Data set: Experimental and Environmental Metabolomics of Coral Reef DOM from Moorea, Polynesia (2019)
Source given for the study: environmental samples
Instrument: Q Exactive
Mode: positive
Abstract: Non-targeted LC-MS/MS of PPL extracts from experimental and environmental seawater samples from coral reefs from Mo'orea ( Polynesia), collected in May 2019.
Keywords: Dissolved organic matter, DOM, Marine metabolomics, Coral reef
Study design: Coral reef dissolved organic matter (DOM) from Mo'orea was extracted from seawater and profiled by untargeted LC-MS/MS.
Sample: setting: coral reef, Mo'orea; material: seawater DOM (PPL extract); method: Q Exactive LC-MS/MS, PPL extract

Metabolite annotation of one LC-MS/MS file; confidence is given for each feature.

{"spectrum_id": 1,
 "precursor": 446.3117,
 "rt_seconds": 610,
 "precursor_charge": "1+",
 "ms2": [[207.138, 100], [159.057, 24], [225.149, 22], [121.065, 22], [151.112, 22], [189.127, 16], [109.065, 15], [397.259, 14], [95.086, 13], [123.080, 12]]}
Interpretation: Ion C23H44NO7+, likely [M+NH4]+ of C23H40O7; structure open. Confidence 0.96.
Fragment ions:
- m/z 397.259 C22H37O6+ (CH7NO lost)
- m/z 225.149 C13H21O3+
- m/z 207.138 C13H19O2+
- m/z 189.127 C13H17O+
- m/z 151.112 C10H15O+
- m/z 121.065 C8H9O+
- m/z 109.065 C7H9O+
- m/z 95.086 C7H11+

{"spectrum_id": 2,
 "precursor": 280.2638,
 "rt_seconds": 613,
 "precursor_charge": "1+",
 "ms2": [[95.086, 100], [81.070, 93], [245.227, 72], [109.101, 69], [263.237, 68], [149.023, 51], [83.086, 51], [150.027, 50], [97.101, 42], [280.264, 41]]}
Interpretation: Ion formula C18H34NO+; adduct and structure open. Confidence 0.99.
Fragment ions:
- m/z 280.264 C18H34NO+ (precursor)
- m/z 263.237 C18H31O+ (NH3 lost)
- m/z 245.227 C18H29+ (H2O + NH3 lost)
- m/z 109.101 C8H13+ (C10H21NO lost)
- m/z 97.101 C7H13+ (C11H21NO lost)
- m/z 95.086 C7H11+ (C11H23NO lost)
- m/z 83.086 C6H11+ (C12H23NO lost)
- m/z 81.070 C6H9+ (C12H25NO lost)

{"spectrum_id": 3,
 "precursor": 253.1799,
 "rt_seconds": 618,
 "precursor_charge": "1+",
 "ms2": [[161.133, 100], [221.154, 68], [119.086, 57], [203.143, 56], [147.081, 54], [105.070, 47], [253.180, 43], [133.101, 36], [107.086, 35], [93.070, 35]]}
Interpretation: Ion formula C15H25O3+; adduct and structure open. Confidence 1.00.
Fragment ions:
- m/z 253.180 C15H25O3+ (precursor)
- m/z 221.154 C14H21O2+ (CH4O lost)
- m/z 203.143 C14H19O+ (CH6O2 lost)
- m/z 161.133 C12H17+ (C3H8O3 lost)
- m/z 119.086 C9H11+ (C6H14O3 lost)
- m/z 107.086 C8H11+ (C7H14O3 lost)
- m/z 105.070 C8H9+ (C7H16O3 lost)
- m/z 93.070 C7H9+ (C8H16O3 lost)

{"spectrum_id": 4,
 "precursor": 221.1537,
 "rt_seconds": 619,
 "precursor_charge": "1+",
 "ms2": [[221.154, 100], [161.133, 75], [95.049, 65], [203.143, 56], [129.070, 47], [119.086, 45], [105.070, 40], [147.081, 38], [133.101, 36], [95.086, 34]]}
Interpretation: Ion formula C14H21O2+; adduct and structure open. Confidence 1.00.
Fragment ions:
- m/z 221.154 C14H21O2+ (precursor)
- m/z 203.143 C14H19O+ (H2O lost)
- m/z 161.133 C12H17+ (C2H4O2 lost)
- m/z 147.081 C10H11O+ (C4H10O lost)
- m/z 119.086 C9H11+ (C5H10O2 lost)
- m/z 105.070 C8H9+ (C6H12O2 lost)
- m/z 95.086 C7H11+ (C7H10O2 lost)
- m/z 95.049 C6H7O+ (C8H14O lost)

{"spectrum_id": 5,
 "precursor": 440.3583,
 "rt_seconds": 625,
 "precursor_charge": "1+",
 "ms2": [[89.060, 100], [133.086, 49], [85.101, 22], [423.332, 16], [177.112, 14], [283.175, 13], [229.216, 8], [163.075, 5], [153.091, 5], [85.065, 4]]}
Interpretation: Ion C22H50NO7+, likely [M+NH4]+ of C22H46O7; structure open. Confidence 0.98.
Fragment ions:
- m/z 423.332 C22H47O7+ (NH3 lost)
- m/z 283.175 C12H27O7+ (C10H23N lost)
- m/z 229.216 C14H29O2+
- m/z 177.112 C8H17O4+
- m/z 163.075 C10H11O2+
- m/z 153.091 C9H13O2+
- m/z 89.060 C4H9O2+
- m/z 85.101 C6H13+
Possible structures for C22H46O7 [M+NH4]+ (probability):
- 45% CCCCCCCCCCOCCOCCOCCOCCOCCOCCO
- 6% CC(C)CCCCCCCOCCOCCOCCOCCOCCOCCO
- 49% other

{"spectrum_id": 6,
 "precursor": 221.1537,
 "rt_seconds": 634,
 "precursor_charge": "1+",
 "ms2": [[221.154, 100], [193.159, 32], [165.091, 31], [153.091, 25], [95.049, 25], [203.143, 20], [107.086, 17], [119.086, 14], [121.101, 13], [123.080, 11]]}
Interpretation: Ion C14H21O2+, likely [M+H]+ of C14H20O2; structure open. Confidence 0.92.
Fragment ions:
- m/z 221.154 C14H21O2+ (precursor)
- m/z 203.143 C14H19O+ (H2O lost)
- m/z 193.159 C13H21O+ (CO lost)
- m/z 165.091 C10H13O2+ (C4H8 lost)
- m/z 153.091 C9H13O2+ (C5H8 lost)
- m/z 119.086 C9H11+ (C5H10O2 lost)
- m/z 107.086 C8H11+ (C6H10O2 lost)
- m/z 95.049 C6H7O+ (C8H14O lost)

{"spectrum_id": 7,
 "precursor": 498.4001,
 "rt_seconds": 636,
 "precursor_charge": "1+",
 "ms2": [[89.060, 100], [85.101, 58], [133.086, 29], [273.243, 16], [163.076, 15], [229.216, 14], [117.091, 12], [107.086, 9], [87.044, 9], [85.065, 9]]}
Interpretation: Ion C25H56NO8+, likely [M+NH4]+ of C25H52O8; structure open. Confidence 0.94.
Fragment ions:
- m/z 273.243 C16H33O3+
- m/z 229.216 C14H29O2+
- m/z 163.076 C10H11O2+
- m/z 117.091 C6H13O2+
- m/z 107.086 C8H11+
- m/z 89.060 C4H9O2+
- m/z 87.044 C4H7O2+
- m/z 85.101 C6H13+
- m/z 85.065 C5H9O+

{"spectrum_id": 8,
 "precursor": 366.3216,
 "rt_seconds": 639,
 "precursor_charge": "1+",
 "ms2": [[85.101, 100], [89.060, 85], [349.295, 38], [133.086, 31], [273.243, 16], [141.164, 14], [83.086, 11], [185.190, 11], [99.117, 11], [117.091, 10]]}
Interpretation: Ion C19H44NO5+, likely [M+NH4]+ of C19H40O5; structure open. Confidence 0.99.
Fragment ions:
- m/z 349.295 C19H41O5+ (NH3 lost)
- m/z 273.243 C16H33O3+ (C3H11NO2 lost)
- m/z 185.190 C12H25O+ (C7H19NO4 lost)
- m/z 141.164 C10H21+
- m/z 117.091 C6H13O2+
- m/z 99.117 C7H15+
- m/z 85.101 C6H13+
- m/z 83.086 C6H11+

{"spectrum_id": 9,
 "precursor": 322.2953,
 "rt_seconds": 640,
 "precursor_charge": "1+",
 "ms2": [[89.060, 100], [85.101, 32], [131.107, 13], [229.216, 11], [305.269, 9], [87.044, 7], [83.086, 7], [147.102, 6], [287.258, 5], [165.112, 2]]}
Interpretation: Ion C17H40NO4+, likely [M+NH4]+ of C17H36O4; structure open. Class: Organooxygen compounds. Confidence 0.99.
Fragment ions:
- m/z 305.269 C17H37O4+ (NH3 lost)
- m/z 287.258 C17H35O3+ (H2O + NH3 lost)
- m/z 229.216 C14H29O2+ (C3H11NO2 lost)
- m/z 147.102 C7H15O3+ (C10H25NO lost)
- m/z 131.107 C7H15O2+ (C10H25NO2 lost)
- m/z 87.044 C4H7O2+
- m/z 85.101 C6H13+
- m/z 83.086 C6H11+
Possible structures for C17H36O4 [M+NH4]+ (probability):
- 16% CCCCCCCCCCOCCOCCOCC(C)O (in silico)
- 84% other

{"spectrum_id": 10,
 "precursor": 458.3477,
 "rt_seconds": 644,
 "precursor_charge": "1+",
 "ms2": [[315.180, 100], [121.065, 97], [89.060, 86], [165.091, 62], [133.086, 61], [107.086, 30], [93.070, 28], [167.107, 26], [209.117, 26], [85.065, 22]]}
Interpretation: Ion formula C25H48NO6+; adduct and structure open. Confidence 0.99.
Fragment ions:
- m/z 315.180 C16H27O6+ (C9H21N lost)
- m/z 209.117 C12H17O3+
- m/z 167.107 C10H15O2+
- m/z 165.091 C10H13O2+
- m/z 121.065 C8H9O+
- m/z 107.086 C8H11+
- m/z 93.070 C7H9+
- m/z 85.065 C5H9O+

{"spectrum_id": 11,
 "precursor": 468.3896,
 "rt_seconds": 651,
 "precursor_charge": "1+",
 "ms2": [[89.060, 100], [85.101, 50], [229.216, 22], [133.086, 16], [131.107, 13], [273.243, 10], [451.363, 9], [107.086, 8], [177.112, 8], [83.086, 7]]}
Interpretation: Ion C24H54NO7+, likely [M+NH4]+ of C24H50O7; structure open. Class: Organooxygen compounds. Confidence 0.96.
Fragment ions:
- m/z 451.363 C24H51O7+ (NH3 lost)
- m/z 229.216 C14H29O2+
- m/z 131.107 C7H15O2+
- m/z 107.086 C8H11+
- m/z 85.101 C6H13+
- m/z 83.086 C6H11+

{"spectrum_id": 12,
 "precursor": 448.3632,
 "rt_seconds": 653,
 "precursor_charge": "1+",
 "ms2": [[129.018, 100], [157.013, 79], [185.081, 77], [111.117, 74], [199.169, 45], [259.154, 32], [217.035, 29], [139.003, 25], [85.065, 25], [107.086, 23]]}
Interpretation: Ion formula C24H50NO6+; adduct and structure open. Another ion of the same compound would help confirm this. Confidence 0.94.
Fragment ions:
- m/z 199.169 C12H23O2+
- m/z 185.081 C9H13O4+
- m/z 129.018 C5H5O4+
- m/z 111.117 C8H15+
- m/z 107.086 C8H11+
- m/z 85.065 C5H9O+
